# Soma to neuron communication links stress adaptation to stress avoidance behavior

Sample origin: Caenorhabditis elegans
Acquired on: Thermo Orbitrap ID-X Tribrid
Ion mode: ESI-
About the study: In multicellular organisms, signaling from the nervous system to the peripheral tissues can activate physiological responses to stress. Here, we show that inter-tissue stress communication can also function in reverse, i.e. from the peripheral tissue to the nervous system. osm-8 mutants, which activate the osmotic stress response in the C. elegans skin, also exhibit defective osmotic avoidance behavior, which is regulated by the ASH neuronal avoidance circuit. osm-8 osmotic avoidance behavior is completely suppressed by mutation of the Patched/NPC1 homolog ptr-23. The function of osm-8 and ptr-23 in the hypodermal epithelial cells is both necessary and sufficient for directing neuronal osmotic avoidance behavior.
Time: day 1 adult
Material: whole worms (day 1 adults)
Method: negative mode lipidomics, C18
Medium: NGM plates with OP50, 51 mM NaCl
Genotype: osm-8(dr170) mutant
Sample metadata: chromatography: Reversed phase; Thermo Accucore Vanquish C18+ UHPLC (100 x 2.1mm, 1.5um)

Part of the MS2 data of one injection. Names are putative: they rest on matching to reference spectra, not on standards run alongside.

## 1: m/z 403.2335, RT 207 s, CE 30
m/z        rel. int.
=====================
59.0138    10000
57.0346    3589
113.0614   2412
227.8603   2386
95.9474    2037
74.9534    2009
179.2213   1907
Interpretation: Ion formula C20H35O8-; adduct and structure open. (p = 0.98).
Peaks:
  57.0346 C3H5O-
  59.0138 C2H3O2-
  113.0614 C6H9O2-

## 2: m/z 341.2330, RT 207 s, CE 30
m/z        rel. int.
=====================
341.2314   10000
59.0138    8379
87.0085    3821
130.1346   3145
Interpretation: Ion formula C19H33O5-; adduct and structure open. (p = 0.94).
Peaks:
  59.0138 C2H3O2-
  87.0085 C3H3O3-
  341.2314 C19H33O5- (precursor)

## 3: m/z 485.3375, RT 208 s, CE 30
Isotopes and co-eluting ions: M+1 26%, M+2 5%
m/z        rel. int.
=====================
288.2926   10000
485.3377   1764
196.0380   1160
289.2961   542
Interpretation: Not annotated.

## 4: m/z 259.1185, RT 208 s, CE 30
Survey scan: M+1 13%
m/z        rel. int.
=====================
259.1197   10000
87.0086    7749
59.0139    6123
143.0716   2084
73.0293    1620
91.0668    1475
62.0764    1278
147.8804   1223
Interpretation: Ion formula C12H19O6-; adduct and structure open. (p = 1.00).
Peaks:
  59.0139 C2H3O2-
  73.0293 C3H5O2- (C9H14O4 lost)
  87.0086 C3H3O3- (C9H16O3 lost)
  143.0716 C7H11O3- (C5H8O3 lost)
  259.1197 C12H19O6- (precursor)

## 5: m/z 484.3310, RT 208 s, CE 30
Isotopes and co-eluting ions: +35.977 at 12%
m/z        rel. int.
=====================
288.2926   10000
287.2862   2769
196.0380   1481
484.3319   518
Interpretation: No annotation.

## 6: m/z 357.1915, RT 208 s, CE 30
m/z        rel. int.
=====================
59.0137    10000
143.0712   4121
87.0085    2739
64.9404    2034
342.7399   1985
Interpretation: Ion formula C18H29O7-; adduct and structure open. (p = 0.95).
Peaks:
  59.0137 C2H3O2-
  87.0085 C3H3O3-
  143.0712 C7H11O3-

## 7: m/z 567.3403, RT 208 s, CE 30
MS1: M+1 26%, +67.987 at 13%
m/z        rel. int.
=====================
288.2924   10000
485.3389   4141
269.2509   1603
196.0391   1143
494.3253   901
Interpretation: Unassigned.

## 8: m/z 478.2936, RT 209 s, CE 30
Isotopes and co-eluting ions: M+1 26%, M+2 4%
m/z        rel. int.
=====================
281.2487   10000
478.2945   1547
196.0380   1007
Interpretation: lysophosphatidylethanolamine; LPE 18:1; C23H46NO7P; [M-H]-.
Peaks:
  196.0380 C5H11NO5P-
  281.2487 C18H33O2- (C5H12NO5P lost)
  478.2945 C23H45NO7P- (precursor)

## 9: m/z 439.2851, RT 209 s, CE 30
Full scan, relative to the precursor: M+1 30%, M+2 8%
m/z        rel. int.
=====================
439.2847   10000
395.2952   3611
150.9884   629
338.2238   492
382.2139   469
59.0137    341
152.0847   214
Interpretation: Ion C28H39O4-, likely [M-H]- of C28H40O4; structure open. (p = 0.94).
Peaks:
  59.0137 C2H3O2-
  382.2139 C24H30O4-•
  395.2952 C27H39O2- (CO2 lost)
  439.2847 C28H39O4- (precursor)

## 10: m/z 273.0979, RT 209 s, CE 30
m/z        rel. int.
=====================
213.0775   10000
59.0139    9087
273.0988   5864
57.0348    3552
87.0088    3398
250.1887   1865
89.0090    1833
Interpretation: Ion formula C12H17O7-; adduct and structure open. (p = 0.99).
Peaks:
  57.0348 C3H5O-
  59.0139 C2H3O2-
  87.0088 C3H3O3- (C9H14O4 lost)
  213.0775 C10H13O5- (C2H4O2 lost)
  273.0988 C12H17O7- (precursor)

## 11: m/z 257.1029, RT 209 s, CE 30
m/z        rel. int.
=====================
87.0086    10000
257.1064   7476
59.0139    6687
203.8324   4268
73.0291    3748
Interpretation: Ion formula C12H17O6-; adduct and structure open. (p = 0.92).
Peaks:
  59.0139 C2H3O2- (C10H14O4 lost)
  73.0291 C3H5O2- (C9H12O4 lost)
  87.0086 C3H3O3- (C9H14O3 lost)
Chance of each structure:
  CC=CC1OC2C(C)OC(=O)C2CC1O as [M+HCOO]- (18%)
  2-cyclohexyl-2-methyl-1,3-dioxolane-4,5-dicarboxylic acid, CC1(C2CCCCC2)OC(C(=O)O)C(C(=O)O)O1 as [M-H]- (5%)
  CC1(O)C(O)CC2C3C4CC(O)C3(O)C2(O)C41O as [M-H]- (4%)
  other (73%)

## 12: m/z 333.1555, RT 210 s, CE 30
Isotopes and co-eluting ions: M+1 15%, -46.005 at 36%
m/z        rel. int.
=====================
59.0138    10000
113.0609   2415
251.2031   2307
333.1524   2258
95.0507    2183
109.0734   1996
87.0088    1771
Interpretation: Ion formula C15H25O8-; adduct and structure open. (p = 0.97).
Peaks:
  59.0138 C2H3O2-
  87.0088 C3H3O3-
  95.0507 C6H7O-
  113.0609 C6H9O2-
  333.1524 C15H25O8- (precursor)

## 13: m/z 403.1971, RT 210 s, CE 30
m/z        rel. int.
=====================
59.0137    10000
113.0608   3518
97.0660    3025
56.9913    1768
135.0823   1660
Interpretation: Ion formula C19H31O9-; adduct and structure open. (p = 0.99).
Peaks:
  59.0137 C2H3O2-
  97.0660 C6H9O-
  113.0608 C6H9O2-
  135.0823 C9H11O-

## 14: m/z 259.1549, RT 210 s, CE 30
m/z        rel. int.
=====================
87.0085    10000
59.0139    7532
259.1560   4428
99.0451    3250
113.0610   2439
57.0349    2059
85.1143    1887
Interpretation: Ion formula C13H23O5-; adduct and structure open. (p = 1.00).
Peaks:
  57.0349 C3H5O-
  59.0139 C2H3O2-
  87.0085 C3H3O3- (C10H20O2 lost)
  99.0451 C5H7O2- (C8H16O3 lost)
  113.0610 C6H9O2- (C7H14O3 lost)
  259.1560 C13H23O5- (precursor)

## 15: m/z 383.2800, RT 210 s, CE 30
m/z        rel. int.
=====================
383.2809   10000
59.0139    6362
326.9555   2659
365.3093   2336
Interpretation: Ion formula C22H39O5-; adduct and structure open. (p = 0.90).
Peaks:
  59.0139 C2H3O2-
  383.2809 C22H39O5- (precursor)

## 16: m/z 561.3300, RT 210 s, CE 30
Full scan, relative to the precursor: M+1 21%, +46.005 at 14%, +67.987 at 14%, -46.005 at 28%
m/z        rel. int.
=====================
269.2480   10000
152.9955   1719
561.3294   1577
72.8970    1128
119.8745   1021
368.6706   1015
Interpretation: Unassigned.

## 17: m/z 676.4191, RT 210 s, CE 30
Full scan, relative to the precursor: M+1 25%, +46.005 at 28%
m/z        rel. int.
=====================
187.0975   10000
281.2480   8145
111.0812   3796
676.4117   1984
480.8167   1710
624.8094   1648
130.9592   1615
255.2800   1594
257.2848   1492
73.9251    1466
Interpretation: No annotation.

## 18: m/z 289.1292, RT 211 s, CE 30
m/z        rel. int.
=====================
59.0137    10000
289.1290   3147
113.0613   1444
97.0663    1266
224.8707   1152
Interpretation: Ion formula C13H21O7-; adduct and structure open. (p = 0.99).
Peaks:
  59.0137 C2H3O2-
  97.0663 C6H9O- (C7H12O6 lost)
  113.0613 C6H9O2- (C7H12O5 lost)
  289.1290 C13H21O7- (precursor)

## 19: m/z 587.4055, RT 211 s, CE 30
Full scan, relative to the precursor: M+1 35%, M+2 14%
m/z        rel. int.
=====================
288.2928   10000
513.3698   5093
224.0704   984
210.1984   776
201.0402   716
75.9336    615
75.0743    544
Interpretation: No annotation.

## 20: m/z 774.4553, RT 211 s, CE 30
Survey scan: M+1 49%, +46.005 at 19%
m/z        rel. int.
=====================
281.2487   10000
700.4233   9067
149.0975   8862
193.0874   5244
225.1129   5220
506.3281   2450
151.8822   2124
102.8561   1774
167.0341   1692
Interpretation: No confident match or formula.

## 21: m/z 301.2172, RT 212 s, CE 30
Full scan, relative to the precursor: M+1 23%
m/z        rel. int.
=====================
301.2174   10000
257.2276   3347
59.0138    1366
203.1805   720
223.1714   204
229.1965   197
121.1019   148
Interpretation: C20H30O2, [M-H]-: FA 20:5 or an isomer (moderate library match). Double-bond position and branching are not determined. Belongs to fatty acid.
Peaks:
  59.0138 C2H3O2-
  203.1805 C15H23- (C5H6O2 lost)
  257.2276 C19H29- (CO2 lost)
  301.2174 C20H29O2- (precursor)

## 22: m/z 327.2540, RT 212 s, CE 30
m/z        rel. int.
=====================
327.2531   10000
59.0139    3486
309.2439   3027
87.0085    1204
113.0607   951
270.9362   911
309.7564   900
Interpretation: Ion formula C19H35O4-; adduct and structure open. (p = 0.99).
Peaks:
  59.0139 C2H3O2-
  87.0085 C3H3O3-
  113.0607 C6H9O2-
  309.2439 C19H33O3- (H2O lost)
  327.2531 C19H35O4- (precursor)

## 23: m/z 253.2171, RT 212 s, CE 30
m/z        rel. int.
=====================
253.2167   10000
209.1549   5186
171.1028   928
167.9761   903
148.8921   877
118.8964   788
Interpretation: Ion formula C16H29O2-; adduct and structure open. May be an in-source fragment. (p = 1.00).
Peaks:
  209.1549 C13H21O2- (C3H8 lost)
  253.2167 C16H29O2- (precursor)

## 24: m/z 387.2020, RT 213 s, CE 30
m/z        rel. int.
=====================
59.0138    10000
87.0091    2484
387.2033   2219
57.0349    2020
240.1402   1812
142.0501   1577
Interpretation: Ion formula C19H31O8-; adduct and structure open. (p = 0.93).
Peaks:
  57.0349 C3H5O-
  59.0138 C2H3O2-
  87.0091 C3H3O3-
  387.2033 C19H31O8- (precursor)

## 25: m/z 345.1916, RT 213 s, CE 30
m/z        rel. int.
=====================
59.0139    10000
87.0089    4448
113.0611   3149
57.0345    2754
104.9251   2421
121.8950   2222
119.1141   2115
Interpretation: Ion formula C17H29O7-; adduct and structure open. (p = 0.98).
Peaks:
  57.0345 C3H5O-
  59.0139 C2H3O2-
  87.0089 C3H3O3-
  113.0611 C6H9O2-

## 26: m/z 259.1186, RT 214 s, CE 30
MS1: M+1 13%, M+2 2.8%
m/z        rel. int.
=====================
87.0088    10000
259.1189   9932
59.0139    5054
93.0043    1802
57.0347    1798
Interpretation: Ion formula C12H19O6-; adduct and structure open. (p = 0.99).
Peaks:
  57.0347 C3H5O-
  59.0139 C2H3O2-
  87.0088 C3H3O3- (C9H16O3 lost)
  259.1189 C12H19O6- (precursor)

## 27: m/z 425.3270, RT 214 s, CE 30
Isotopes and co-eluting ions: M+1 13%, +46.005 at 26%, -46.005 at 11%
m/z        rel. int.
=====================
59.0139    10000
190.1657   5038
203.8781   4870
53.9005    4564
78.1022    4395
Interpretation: No annotation.

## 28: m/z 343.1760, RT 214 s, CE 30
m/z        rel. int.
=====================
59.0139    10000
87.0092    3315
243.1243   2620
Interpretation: Ion formula C17H27O7-; adduct and structure open. (p = 0.95).
Peaks:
  59.0139 C2H3O2-
  87.0092 C3H3O3-
  243.1243 C12H19O5- (C5H8O2 lost)

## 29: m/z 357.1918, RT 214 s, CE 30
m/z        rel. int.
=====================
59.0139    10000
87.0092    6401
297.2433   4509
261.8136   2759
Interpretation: Ion formula C18H29O7-; adduct and structure open. (p = 0.90).
Peaks:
  59.0139 C2H3O2-
  87.0092 C3H3O3-

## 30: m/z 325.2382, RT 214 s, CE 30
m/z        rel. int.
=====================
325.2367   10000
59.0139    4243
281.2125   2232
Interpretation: Ion formula C19H33O4-; adduct and structure open. (p = 0.97).
Peaks:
  59.0139 C2H3O2-
  281.2125 C17H29O3- (C2H4O lost)
  325.2367 C19H33O4- (precursor)

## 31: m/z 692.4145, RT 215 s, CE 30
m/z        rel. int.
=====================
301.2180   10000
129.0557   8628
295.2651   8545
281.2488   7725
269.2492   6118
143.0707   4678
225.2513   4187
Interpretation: Unassigned.

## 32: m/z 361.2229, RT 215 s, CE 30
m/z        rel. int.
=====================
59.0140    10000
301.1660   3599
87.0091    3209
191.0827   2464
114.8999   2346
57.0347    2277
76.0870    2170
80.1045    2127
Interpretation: Ion formula C18H33O7-; adduct and structure open. (p = 0.99).
Peaks:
  57.0347 C3H5O-
  59.0140 C2H3O2-
  87.0091 C3H3O3-
  301.1660 C15H25O6- (C3H8O lost)

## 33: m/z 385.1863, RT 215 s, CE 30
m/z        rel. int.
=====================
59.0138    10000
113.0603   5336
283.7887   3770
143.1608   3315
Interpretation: Ion formula C19H29O8-; adduct and structure open. (p = 0.90).
Peaks:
  59.0138 C2H3O2-
  113.0603 C6H9O2-

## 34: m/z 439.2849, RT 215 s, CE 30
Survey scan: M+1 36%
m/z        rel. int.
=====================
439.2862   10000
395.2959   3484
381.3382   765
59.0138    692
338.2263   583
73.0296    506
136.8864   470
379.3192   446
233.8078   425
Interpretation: Ion C28H39O4-, likely [M-H]- of C28H40O4; structure open. (p = 0.91).
Peaks:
  59.0138 C2H3O2-
  73.0296 C3H5O2-
  395.2959 C27H39O2- (CO2 lost)
  439.2862 C28H39O4- (precursor)

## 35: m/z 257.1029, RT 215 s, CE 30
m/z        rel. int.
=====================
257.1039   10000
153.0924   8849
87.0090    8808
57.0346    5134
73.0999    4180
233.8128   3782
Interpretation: Ion formula C12H17O6-; adduct and structure open. (p = 0.90).
Peaks:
  57.0346 C3H5O-
  87.0090 C3H3O3- (C9H14O3 lost)
  153.0924 C9H13O2- (C3H4O4 lost)
  257.1039 C12H17O6- (precursor)
Chance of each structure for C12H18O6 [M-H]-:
  C=C(O)C(=O)OC1C2CCC(C2)C1CC(O)(O)O (5%)
  2,6-diacetyl-3-methylheptanedioic acid, CC(=O)C(CCC(C)C(C(C)=O)C(=O)O)C(=O)O (5%)
  2,7-diacetyloctanedioic acid, CC(=O)C(CCCCC(C(C)=O)C(=O)O)C(=O)O (5%)
  other (85%)

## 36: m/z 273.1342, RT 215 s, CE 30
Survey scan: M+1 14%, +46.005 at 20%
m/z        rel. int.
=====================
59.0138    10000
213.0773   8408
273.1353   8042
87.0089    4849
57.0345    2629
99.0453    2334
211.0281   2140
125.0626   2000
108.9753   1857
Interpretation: Ion formula C13H21O6-; adduct and structure open. (p = 1.00).
Peaks:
  57.0345 C3H5O-
  59.0138 C2H3O2-
  87.0089 C3H3O3- (C10H18O3 lost)
  99.0453 C5H7O2- (C8H14O4 lost)
  213.0773 C10H13O5- (C3H8O lost)
  273.1353 C13H21O6- (precursor)

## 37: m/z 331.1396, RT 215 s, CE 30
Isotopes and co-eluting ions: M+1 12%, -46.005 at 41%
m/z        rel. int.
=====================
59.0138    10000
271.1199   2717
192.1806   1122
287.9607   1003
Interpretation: Ion formula C15H23O8-; adduct and structure open. (p = 0.98).
Peaks:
  59.0138 C2H3O2-

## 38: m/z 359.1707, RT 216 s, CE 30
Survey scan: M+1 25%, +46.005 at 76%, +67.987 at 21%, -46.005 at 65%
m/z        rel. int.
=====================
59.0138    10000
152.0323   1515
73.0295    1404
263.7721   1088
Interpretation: Ion formula C17H27O8-; adduct and structure open. (p = 0.94).
Peaks:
  59.0138 C2H3O2-
  73.0295 C3H5O2-
